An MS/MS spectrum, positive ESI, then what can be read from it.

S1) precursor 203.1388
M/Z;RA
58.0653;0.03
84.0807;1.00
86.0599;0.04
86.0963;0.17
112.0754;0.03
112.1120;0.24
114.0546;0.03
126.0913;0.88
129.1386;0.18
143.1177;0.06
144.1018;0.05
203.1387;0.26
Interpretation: Fragment formulas: 129.1386 C7H17N2+, 126.0913 C7H12NO+, 112.1120 C7H14N+, 84.0807 C5H10N+. Ion formula C9H19N2O3+; adduct and structure open. Retention time: 1.1 min.

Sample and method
Sample origin: Mus musculus
Mass spectrometer: Q Exactive
Study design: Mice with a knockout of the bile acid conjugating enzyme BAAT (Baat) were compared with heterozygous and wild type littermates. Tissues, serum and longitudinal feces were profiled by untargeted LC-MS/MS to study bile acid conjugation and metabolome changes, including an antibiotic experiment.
This injection: extract: 70% methanol; material: ileum; genotype: wild type
Project: BAAT knockout mouse metabolome
Accession: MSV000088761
